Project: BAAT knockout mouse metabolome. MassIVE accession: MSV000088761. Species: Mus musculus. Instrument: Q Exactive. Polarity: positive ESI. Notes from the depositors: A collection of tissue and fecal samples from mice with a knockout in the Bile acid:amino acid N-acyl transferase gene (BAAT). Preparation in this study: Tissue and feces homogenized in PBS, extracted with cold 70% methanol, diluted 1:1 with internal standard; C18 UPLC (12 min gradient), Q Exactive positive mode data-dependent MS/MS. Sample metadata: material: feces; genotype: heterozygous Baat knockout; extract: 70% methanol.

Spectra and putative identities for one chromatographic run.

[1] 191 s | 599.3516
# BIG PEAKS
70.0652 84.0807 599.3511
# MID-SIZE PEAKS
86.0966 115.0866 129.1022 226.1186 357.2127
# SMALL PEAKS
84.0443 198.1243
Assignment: Ion C26H47N8O8+, likely [M+H]+ of C26H46N8O8; structure open. Class: Polypeptides. Confidence 0.98.
Chance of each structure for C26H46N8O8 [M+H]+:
  CC(C)CC(NC(=O)C(CCC(N)=O)NC(=O)C1CCCN1C(=O)C(CC(N)=O)NC(=O)C(N)CCCCN)C(=O)O (in silico) (7%)
  CCC(C)C(NC(=O)C(CCC(N)=O)NC(=O)C1CCCN1C(=O)C(CC(N)=O)NC(=O)C(N)CCCCN)C(=O)O (in silico) (3%)
  not listed (90%)
Peak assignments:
  599.3511 C26H47N8O8+ precursor
  357.2127 C16H29N4O5+
  226.1186 C10H16N3O3+
  198.1243 C9H16N3O2+
  129.1022 C6H13N2O+
  115.0866 C5H11N2O+
  86.0966 C5H12N+
  84.0807 C5H10N+
  84.0443 C4H6NO+
  70.0652 C4H8N+

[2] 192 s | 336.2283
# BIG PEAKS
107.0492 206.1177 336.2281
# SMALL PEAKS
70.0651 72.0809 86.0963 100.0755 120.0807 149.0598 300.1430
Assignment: Ion C18H30N3O3+, likely [M+H]+ of C18H29N3O3; structure open. Class: Phenols. Confidence 0.95.
Chance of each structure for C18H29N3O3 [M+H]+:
  CC(=O)NCCCCNCCCNC(=O)CCc1ccc(O)cc1 (in silico) (20%)
  CC(=O)NCCCNCCCCNC(=O)CCc1ccc(O)cc1 (in silico) (3%)
  not listed (77%)
Peak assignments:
  336.2281 C18H30N3O3+ precursor
  206.1177 C12H16NO2+
  149.0598 C9H9O2+
  120.0807 C8H10N+
  107.0492 C7H7O+
  100.0755 C5H10NO+
  86.0963 C5H12N+
  72.0809 C4H10N+
  70.0651 C4H8N+

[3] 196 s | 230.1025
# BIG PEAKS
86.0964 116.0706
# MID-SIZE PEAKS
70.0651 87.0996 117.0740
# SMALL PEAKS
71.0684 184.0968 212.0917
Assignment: Ion C10H16NO5+, likely [M+H]+ of C10H15NO5; structure open. Class: Carboxylic acids and derivatives. Confidence 0.99.
Chance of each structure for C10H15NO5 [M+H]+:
  1-(4-carboxybutanoyl)pyrrolidine-2-carboxylic acid, O=C(O)CCCC(=O)N1CCCC1C(=O)O (16%)
  CC(CC(=O)O)C(=O)N1CCCC1C(=O)O (16%)
  1-[(3R)-3-carboxybutanoyl]pyrrolidine-2-carboxylic acid, CC(CC(=O)N1CCCC1C(=O)O)C(=O)O (16%)
  not listed (52%)
Peak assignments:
  212.0917 C10H14NO4+ loss of H2O
  184.0968 C9H14NO3+ loss of CH2O2
  116.0706 C5H10NO2+
  86.0964 C5H12N+
  70.0651 C4H8N+

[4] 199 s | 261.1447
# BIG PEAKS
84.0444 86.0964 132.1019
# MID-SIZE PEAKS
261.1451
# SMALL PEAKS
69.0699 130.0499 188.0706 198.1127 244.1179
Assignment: [M+H]+ of gamma-Glutamylleucine (C11H20N2O5); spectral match. CC(C)CC(NC(=O)CCC(N)C(=O)O)C(=O)O Stereochemistry is not determined. Belongs to Carboxylic acids and derivatives.
Peak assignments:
  261.1451 C11H21N2O5+ precursor
  244.1179 C11H18NO5+ loss of NH3
  198.1127 C10H16NO3+ loss of CH5NO2
  132.1019 C6H14NO2+
  130.0499 C5H8NO3+
  86.0964 C5H12N+
  84.0444 C4H6NO+

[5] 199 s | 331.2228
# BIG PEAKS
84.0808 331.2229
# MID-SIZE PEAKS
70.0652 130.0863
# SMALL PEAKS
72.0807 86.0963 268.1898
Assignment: Ion C16H31N2O5+, likely [M+H]+ of C16H30N2O5; structure open. Class: Carboxylic acids and derivatives. Confidence 0.96.
Chance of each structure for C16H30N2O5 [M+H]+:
  NC(CCCCNC(=O)CCCCCCCCC(=O)O)C(=O)O (in silico) (12%)
  NCCCCC(NC(=O)CCCCCCCCC(=O)O)C(=O)O (in silico) (7%)
  not listed (81%)
Peak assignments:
  331.2229 C16H31N2O5+ precursor
  268.1898 C15H26NO3+ loss of CH5NO2
  130.0863 C6H12NO2+
  86.0963 C5H12N+
  84.0808 C5H10N+
  72.0807 C4H10N+
  70.0652 C4H8N+

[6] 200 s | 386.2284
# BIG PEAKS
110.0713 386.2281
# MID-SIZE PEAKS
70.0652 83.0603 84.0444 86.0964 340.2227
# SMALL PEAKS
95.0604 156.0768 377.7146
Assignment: Tentative composition C18H32N3O6+. Class: Carboxylic acids and derivatives. Confidence 0.89.
Peak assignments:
  386.2281 C18H32N3O6+ precursor
  340.2227 C17H30N3O4+ loss of CH2O2
  156.0768 C6H10N3O2+
  110.0713 C5H8N3+
  95.0604 C5H7N2+
  86.0964 C5H12N+
  84.0444 C4H6NO+
  83.0603 C4H7N2+
  70.0652 C4H8N+

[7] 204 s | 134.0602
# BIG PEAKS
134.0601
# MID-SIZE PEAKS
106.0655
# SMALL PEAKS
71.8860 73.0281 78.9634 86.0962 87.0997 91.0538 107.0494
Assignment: Ion C8H8NO+, likely [M+H]+ of C8H7NO; structure open. Confidence 0.95.
Chance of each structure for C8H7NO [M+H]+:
  2-Oxindole, O=C1Cc2ccccc2N1 (24%)
  Isoindolin-1-one, OC1=NCc2ccccc21 (9%)
  1,3-dihydrocyclopenta[b]pyridin-2-one, O=C1CC=C2C=CC=C2N1 (8%)
  not listed (59%)
Peak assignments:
  134.0601 C8H8NO+ precursor
  107.0494 C7H7O+ loss of HCN
  106.0655 C7H8N+ loss of CO
  91.0538 C7H7+ loss of HNCO

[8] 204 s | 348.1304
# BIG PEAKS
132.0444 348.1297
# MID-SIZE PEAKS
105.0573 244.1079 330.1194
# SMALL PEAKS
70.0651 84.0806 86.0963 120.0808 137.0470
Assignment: Tentative composition C15H18N5O5+. This ion alone may not settle the call. Confidence 0.87.
Peak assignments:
  348.1297 C15H18N5O5+ precursor
  330.1194 C15H16N5O4+ loss of H2O
  244.1079 C13H14N3O2+
  132.0444 C8H6NO+
  120.0808 C8H10N+
  105.0573 C7H7N+•
  86.0963 C5H12N+
  84.0806 C5H10N+
  70.0651 C4H8N+

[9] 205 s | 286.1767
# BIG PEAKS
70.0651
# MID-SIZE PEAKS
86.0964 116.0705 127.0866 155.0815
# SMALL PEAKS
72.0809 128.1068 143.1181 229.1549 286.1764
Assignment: Ion C13H24N3O4+, likely [M+H]+ of C13H23N3O4; structure open. Confidence 0.98.
Chance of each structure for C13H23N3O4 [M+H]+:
  Gly-Pro-Ile, CCC(C)C(NC(=O)C1CCCN1C(=O)CN)C(=O)O (16%)
  Gly-Pro-Leu, CC(C)CC(NC(=O)C1CCCN1C(=O)CN)C(=O)O (10%)
  not listed (74%)
Peak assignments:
  286.1764 C13H24N3O4+ precursor
  229.1549 C11H21N2O3+ loss of C2H3NO
  155.0815 C7H11N2O2+
  143.1181 C7H15N2O+
  128.1068 C7H14NO+
  127.0866 C6H11N2O+
  116.0705 C5H10NO2+
  86.0964 C5H12N+
  72.0809 C4H10N+
  70.0651 C4H8N+

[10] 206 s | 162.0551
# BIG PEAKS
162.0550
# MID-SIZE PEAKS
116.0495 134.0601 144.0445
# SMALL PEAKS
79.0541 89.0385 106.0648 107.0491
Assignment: Ion formula C9H8NO2+; adduct and structure open. Class: Quinolines and derivatives. Confidence 1.00.
Peak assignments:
  162.0550 C9H8NO2+ precursor
  144.0445 C9H6NO+ loss of H2O
  134.0601 C8H8NO+ loss of CO
  116.0495 C8H6N+ loss of CH2O2
  107.0491 C7H7O+ loss of C2HNO
  106.0648 C7H8N+ loss of C2O2
  89.0385 C7H5+ loss of C2H3NO2
  79.0541 C6H7+ loss of C3HNO2

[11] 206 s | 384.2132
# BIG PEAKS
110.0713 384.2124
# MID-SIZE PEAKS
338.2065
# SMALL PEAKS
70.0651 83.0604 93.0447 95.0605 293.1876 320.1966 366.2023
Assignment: Ion C18H30N3O6+, likely [M+H]+ of C18H29N3O6; structure open. Confidence 0.78.
Chance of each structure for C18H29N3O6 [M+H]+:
  O=C(O)CCCCCCCCCC(O)C(=O)NC(Cc1cnc[nH]1)C(=O)O (in silico) (12%)
  O=C(CCCCCCCC(=O)OCCCO)NC(Cc1c[nH]cn1)C(=O)O (in silico) (3%)
  not listed (85%)
Peak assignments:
  384.2124 C18H30N3O6+ precursor
  366.2023 C18H28N3O5+ loss of H2O
  338.2065 C17H28N3O4+ loss of CH2O2
  320.1966 C17H26N3O3+ loss of CH2O2 + H2O
  110.0713 C5H8N3+
  95.0605 C5H7N2+
  93.0447 C5H5N2+
  83.0604 C4H7N2+
  70.0651 C4H8N+

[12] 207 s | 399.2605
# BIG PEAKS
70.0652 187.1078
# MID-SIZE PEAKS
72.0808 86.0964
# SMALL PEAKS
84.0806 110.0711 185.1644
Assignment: Ion C19H35N4O5+, likely [M+H]+ of C19H34N4O5; structure open. Class: Polypeptides. Confidence 0.98.
Chance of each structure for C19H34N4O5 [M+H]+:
  CC(C)CC(N)C(=O)NC(C(=O)N1CCCC1C(=O)NC(C)C(=O)O)C(C)C (in silico) (6%)
  CCC(C)C(N)C(=O)NC(C(=O)N1CCCC1C(=O)NC(C)C(=O)O)C(C)C (in silico) (4%)
  CCC(C)C(NC(=O)C(N)C(C)C)C(=O)N1CCCC1C(=O)NC(C)C(=O)O (in silico) (4%)
  not listed (86%)
Peak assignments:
  187.1078 C8H15N2O3+
  185.1644 C10H21N2O+
  110.0711 C5H8N3+
  86.0964 C5H12N+
  84.0806 C5H10N+
  72.0808 C4H10N+
  70.0652 C4H8N+

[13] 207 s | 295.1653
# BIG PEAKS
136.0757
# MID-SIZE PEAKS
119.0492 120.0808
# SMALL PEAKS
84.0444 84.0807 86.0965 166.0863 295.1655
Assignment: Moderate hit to H-Tyr-Leu-OH, CC(C)CC(NC(=O)C(N)Cc1ccc(O)cc1)C(=O)O; C15H22N2O4 as [M+H]+. The formula is firmer than the structure. Compound class: Carboxylic acids and derivatives.
Peak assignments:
  295.1655 C15H23N2O4+ precursor
  166.0863 C9H12NO2+
  136.0757 C8H10NO+
  120.0808 C8H10N+
  119.0492 C8H7O+
  86.0965 C5H12N+
  84.0807 C5H10N+
  84.0444 C4H6NO+

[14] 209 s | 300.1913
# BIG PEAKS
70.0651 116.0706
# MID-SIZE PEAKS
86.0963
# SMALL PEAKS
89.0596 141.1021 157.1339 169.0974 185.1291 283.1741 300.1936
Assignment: Ion C14H26N3O4+, likely [M+H]+ of C14H25N3O4; structure open. Class: Carboxylic acids and derivatives. Confidence 1.00.
Chance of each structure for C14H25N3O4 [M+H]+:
  Ala-Ile-Pro, CCC(C)C(NC(=O)C(C)N)C(=O)N1CCCC1C(=O)O (21%)
  Ala-Leu-Pro, CC(C)CC(NC(=O)C(C)N)C(=O)N1CCCC1C(=O)O (7%)
  not listed (72%)
Peak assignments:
  300.1936 C14H26N3O4+ precursor
  185.1291 C9H17N2O2+
  169.0974 C8H13N2O2+
  157.1339 C8H17N2O+
  141.1021 C7H13N2O+
  116.0706 C5H10NO2+
  86.0963 C5H12N+
  70.0651 C4H8N+

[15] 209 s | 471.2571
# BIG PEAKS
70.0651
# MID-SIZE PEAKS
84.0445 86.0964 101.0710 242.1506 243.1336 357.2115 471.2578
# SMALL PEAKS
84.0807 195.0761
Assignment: Ion C20H35N6O7+, likely [M+H]+ of C20H34N6O7; structure open. Confidence 0.97.
Chance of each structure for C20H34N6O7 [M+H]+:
  CC(C)CC(NC(=O)C(CCC(N)=O)NC(=O)C1CCCN1C(=O)C(N)CC(N)=O)C(=O)O (in silico) (9%)
  CCC(C)C(NC(=O)C(CCC(N)=O)NC(=O)C1CCCN1C(=O)C(N)CC(N)=O)C(=O)O (in silico) (4%)
  not listed (87%)
Peak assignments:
  471.2578 C20H35N6O7+ precursor
  243.1336 C11H19N2O4+
  242.1506 C11H20N3O3+
  195.0761 C9H11N2O3+
  101.0710 C4H9N2O+
  86.0964 C5H12N+
  84.0807 C5H10N+
  84.0445 C4H6NO+
  70.0651 C4H8N+

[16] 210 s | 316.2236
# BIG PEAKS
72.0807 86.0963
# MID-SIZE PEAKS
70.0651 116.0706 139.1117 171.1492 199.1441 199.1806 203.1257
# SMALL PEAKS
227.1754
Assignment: Ion C15H30N3O4+, likely [M+H]+ of C15H29N3O4; structure open. Confidence 0.98.
Peak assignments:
  227.1754 C12H23N2O2+ loss of C3H7NO2
  199.1806 C11H23N2O+
  199.1441 C10H19N2O2+
  171.1492 C9H19N2O+
  139.1117 C9H15O+
  116.0706 C5H10NO2+
  86.0963 C5H12N+
  72.0807 C4H10N+
  70.0651 C4H8N+

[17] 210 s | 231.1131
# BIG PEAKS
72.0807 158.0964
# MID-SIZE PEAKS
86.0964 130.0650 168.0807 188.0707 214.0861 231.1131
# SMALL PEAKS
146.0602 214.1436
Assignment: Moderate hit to Tetrahydroharman-3-carboxylic acid, CC1NC(C(=O)O)Cc2c1[nH]c1ccccc21; C13H14N2O2 as [M+H]+. The formula is firmer than the structure. Class: Alkaloids and derivatives > Harmala alkaloids.
Peak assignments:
  231.1131 C13H15N2O2+ precursor
  214.0861 C13H12NO2+ loss of NH3
  188.0707 C11H10NO2+ loss of C2H5N
  168.0807 C12H10N+ loss of CH5NO2
  158.0964 C11H12N+ loss of C2H3NO2
  146.0602 C9H8NO+ loss of C4H7NO
  130.0650 C9H8N+

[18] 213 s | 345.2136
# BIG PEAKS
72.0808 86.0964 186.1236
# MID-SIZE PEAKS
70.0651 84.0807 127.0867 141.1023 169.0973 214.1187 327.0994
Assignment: Ion C15H29N4O5+, likely [M+H]+ of C15H28N4O5; structure open. Confidence 0.99.
Chance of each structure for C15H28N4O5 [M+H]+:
  Asn-Val-Ile, CCC(C)C(NC(=O)C(NC(=O)C(N)CC(N)=O)C(C)C)C(=O)O (11%)
  Asn-Val-Leu, CC(C)CC(NC(=O)C(NC(=O)C(N)CC(N)=O)C(C)C)C(=O)O (5%)
  not listed (84%)
Peak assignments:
  214.1187 C9H16N3O3+
  186.1236 C8H16N3O2+
  169.0973 C8H13N2O2+
  141.1023 C7H13N2O+
  127.0867 C6H11N2O+
  86.0964 C5H12N+
  84.0807 C5H10N+
  72.0808 C4H10N+
  70.0651 C4H8N+

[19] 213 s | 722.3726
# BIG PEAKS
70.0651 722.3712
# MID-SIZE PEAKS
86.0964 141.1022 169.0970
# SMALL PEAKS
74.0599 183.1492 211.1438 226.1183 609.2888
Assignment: Ion C33H52N7O11+, likely [M+H]+ of C33H51N7O11; structure open. Class: Polypeptides. Confidence 0.91.
Chance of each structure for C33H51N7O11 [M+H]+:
  CC(C)CC(N)C(=O)N1CCCC1C(=O)NC(C)C(=O)NCC(=O)NC(C(=O)NC(C(=O)NC(Cc1ccc(O)cc1)C(=O)O)C(C)O)C(C)O (in silico) (16%)
  not listed (84%)
Peak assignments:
  722.3712 C33H52N7O11+ precursor
  609.2888 C27H41N6O10+
  226.1183 C10H16N3O3+
  211.1438 C11H19N2O2+
  183.1492 C10H19N2O+
  169.0970 C8H13N2O2+
  141.1022 C7H13N2O+
  86.0964 C5H12N+
  74.0599 C3H8NO+
  70.0651 C4H8N+

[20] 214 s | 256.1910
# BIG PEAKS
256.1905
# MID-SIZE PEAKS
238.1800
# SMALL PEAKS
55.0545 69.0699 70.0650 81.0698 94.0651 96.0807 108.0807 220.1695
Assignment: Ion formula C14H26NO3+; adduct and structure open. Confidence 1.00.
Peak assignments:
  256.1905 C14H26NO3+ precursor
  238.1800 C14H24NO2+ loss of H2O
  220.1695 C14H22NO+ loss of 2 H2O
  108.0807 C7H10N+
  96.0807 C6H10N+
  94.0651 C6H8N+
  81.0698 C6H9+
  70.0650 C4H8N+
  69.0699 C5H9+
  55.0545 C4H7+

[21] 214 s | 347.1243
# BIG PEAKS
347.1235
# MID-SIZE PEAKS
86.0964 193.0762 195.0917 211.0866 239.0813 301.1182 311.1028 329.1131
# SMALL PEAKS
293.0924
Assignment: Ion C17H19N2O6+, likely [M+H]+ of C17H18N2O6; structure open. Confidence 0.90.
Chance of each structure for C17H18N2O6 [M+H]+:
  O=C(O)c1cc2c([nH]c3ccccc32)c(C(O)CC(O)C(O)CO)n1 (in silico) (18%)
  not listed (82%)
Peak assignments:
  347.1235 C17H19N2O6+ precursor
  329.1131 C17H17N2O5+ loss of H2O
  311.1028 C17H15N2O4+ loss of 2 H2O
  301.1182 C16H17N2O4+ loss of CH2O2
  293.0924 C17H13N2O3+ loss of 3 H2O
  239.0813 C14H11N2O2+
  211.0866 C13H11N2O+
  195.0917 C13H11N2+
  193.0762 C13H9N2+
  86.0964 C5H12N+

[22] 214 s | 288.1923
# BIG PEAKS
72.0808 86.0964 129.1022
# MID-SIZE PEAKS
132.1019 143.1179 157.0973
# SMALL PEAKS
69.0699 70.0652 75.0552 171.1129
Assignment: Ion C13H26N3O4+, likely [M+H]+ of C13H25N3O4; structure open. Class: Carboxylic acids and derivatives. Confidence 0.96.
Chance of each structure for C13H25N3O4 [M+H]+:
  Gly-Val-Leu, CC(C)CC(NC(=O)C(NC(=O)CN)C(C)C)C(=O)O (32%)
  Gly-Val-Ile, CCC(C)C(NC(=O)C(NC(=O)CN)C(C)C)C(=O)O (7%)
  not listed (61%)
Peak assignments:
  171.1129 C8H15N2O2+
  157.0973 C7H13N2O2+
  143.1179 C7H15N2O+
  132.1019 C6H14NO2+
  129.1022 C6H13N2O+
  86.0964 C5H12N+
  75.0552 C2H7N2O+
  72.0808 C4H10N+
  70.0652 C4H8N+
  69.0699 C5H9+

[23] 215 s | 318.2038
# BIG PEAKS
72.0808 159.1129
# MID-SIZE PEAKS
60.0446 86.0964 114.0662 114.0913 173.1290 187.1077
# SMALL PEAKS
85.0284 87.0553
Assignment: Ion C14H28N3O5+, likely [M+H]+ of C14H27N3O5; structure open. Class: Carboxylic acids and derivatives. Confidence 0.95.
Chance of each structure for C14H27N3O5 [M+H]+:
  Ser-Val-Leu, CC(C)CC(NC(=O)C(NC(=O)C(N)CO)C(C)C)C(=O)O (14%)
  Ser-Val-Ile, CCC(C)C(NC(=O)C(NC(=O)C(N)CO)C(C)C)C(=O)O (12%)
  not listed (74%)
Peak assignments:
  187.1077 C8H15N2O3+
  173.1290 C8H17N2O2+
  159.1129 C7H15N2O2+
  114.0913 C6H12NO+
  114.0662 C4H8N3O+
  87.0553 C3H7N2O+
  86.0964 C5H12N+
  85.0284 C4H5O2+
  72.0808 C4H10N+
  60.0446 C2H6NO+

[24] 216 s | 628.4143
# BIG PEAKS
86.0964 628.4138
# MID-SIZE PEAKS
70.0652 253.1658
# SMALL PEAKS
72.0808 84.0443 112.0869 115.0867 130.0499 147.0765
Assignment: Ion C28H54N9O7+, likely [M+H]+ of C28H53N9O7; structure open. Class: Polypeptides. Confidence 0.97.
Chance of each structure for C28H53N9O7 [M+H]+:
  CCC(C)C(N)C(=O)NC(CCCNC(=N)N)C(=O)NC(C(=O)NC(C(=O)NC(CCC(N)=O)C(=O)O)C(C)CC)C(C)C (in silico) (9%)
  CCC(C)C(NC(=O)C(NC(=O)C(CCCN=C(N)N)NC(=O)C(N)CC(C)C)C(C)C)C(=O)NC(CCC(N)=O)C(=O)O (4%)
  not listed (87%)
Peak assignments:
  628.4138 C28H54N9O7+ precursor
  253.1658 C12H21N4O2+
  147.0765 C5H11N2O3+
  130.0499 C5H8NO3+
  115.0867 C5H11N2O+
  112.0869 C5H10N3+
  86.0964 C5H12N+
  84.0443 C4H6NO+
  72.0808 C4H10N+
  70.0652 C4H8N+

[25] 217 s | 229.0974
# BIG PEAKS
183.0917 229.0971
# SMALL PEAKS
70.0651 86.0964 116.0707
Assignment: Tentative composition C13H13N2O2+. Confidence 0.76.
Chance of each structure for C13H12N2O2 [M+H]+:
  CC1=NC(C(=O)O)Cc2c1[nH]c1ccccc21 (32%)
  not listed (68%)
Peak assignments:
  229.0971 C13H13N2O2+ precursor
  183.0917 C12H11N2+ loss of CH2O2
  70.0651 C4H8N+

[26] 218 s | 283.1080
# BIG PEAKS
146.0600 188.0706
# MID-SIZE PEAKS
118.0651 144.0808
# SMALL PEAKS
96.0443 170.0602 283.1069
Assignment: Ion formula C16H15N2O3+; adduct and structure open. Confidence 0.94.
Peak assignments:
  283.1069 C16H15N2O3+ precursor
  188.0706 C11H10NO2+ loss of C5H5NO
  170.0602 C11H8NO+
  146.0600 C9H8NO+
  144.0808 C10H10N+
  118.0651 C8H8N+
  96.0443 C5H6NO+

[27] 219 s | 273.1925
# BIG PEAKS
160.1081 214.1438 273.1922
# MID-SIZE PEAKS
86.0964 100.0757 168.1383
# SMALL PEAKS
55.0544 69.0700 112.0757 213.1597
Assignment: Ion C12H25N4O3+, likely [M+H]+ of C12H24N4O3; structure open. Class: Carboxylic acids and derivatives. Confidence 0.97.
Chance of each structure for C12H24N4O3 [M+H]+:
  CCC(C)C(NC(=O)CCCCNC(=N)N)C(=O)O (in silico) (18%)
  CC(C)CC(NC(=O)CCCCNC(=N)N)C(=O)O (in silico) (4%)
  not listed (78%)
Peak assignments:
  273.1922 C12H25N4O3+ precursor
  214.1438 C11H20NO3+ loss of CH5N3
  213.1597 C11H21N2O2+ loss of CH4N2O
  168.1383 C10H18NO+
  160.1081 C6H14N3O2+
  112.0757 C6H10NO+
  100.0757 C5H10NO+
  86.0964 C5H12N+
  69.0700 C5H9+
  55.0544 C4H7+

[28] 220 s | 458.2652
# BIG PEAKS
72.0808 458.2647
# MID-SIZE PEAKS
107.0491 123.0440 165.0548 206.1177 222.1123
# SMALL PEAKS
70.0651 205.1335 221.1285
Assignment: Ion formula C25H36N3O5+; adduct and structure open. Class: Phenols. Confidence 0.95.
Peak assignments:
  458.2647 C25H36N3O5+ precursor
  222.1123 C12H16NO3+
  221.1285 C12H17N2O2+
  206.1177 C12H16NO2+
  205.1335 C12H17N2O+
  165.0548 C9H9O3+
  123.0440 C7H7O2+
  107.0491 C7H7O+
  72.0808 C4H10N+
  70.0651 C4H8N+

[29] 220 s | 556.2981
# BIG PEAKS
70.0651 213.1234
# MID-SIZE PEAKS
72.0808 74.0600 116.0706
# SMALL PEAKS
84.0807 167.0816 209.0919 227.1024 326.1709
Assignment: Ion C25H42N5O9+, likely [M+H]+ of C25H41N5O9; structure open. Class: Polypeptides. Confidence 0.99.
Chance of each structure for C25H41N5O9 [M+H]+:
  CC(=O)NC(C(=O)NC(C(=O)NC(C(=O)N1CCCC1C(=O)N1CCCC1C(=O)O)C(C)C)C(C)O)C(C)O (in silico) (20%)
  not listed (80%)
Peak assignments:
  326.1709 C15H24N3O5+
  227.1024 C10H15N2O4+
  213.1234 C10H17N2O3+
  209.0919 C10H13N2O3+
  167.0816 C8H11N2O2+
  116.0706 C5H10NO2+
  84.0807 C5H10N+
  74.0600 C3H8NO+
  72.0808 C4H10N+
  70.0651 C4H8N+

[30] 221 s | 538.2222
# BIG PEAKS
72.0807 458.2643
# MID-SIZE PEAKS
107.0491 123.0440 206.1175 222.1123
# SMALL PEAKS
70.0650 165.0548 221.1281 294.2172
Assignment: Ion C25H36N3O8S+, likely [M+H]+ of C25H35N3O8S; structure open. Confidence 0.95.
Peak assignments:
  458.2643 C25H36N3O5+ loss of SO3
  294.2172 C16H28N3O2+
  222.1123 C12H16NO3+
  221.1281 C12H17N2O2+
  206.1175 C12H16NO2+
  165.0548 C9H9O3+
  123.0440 C7H7O2+
  107.0491 C7H7O+
  72.0807 C4H10N+
  70.0650 C4H8N+
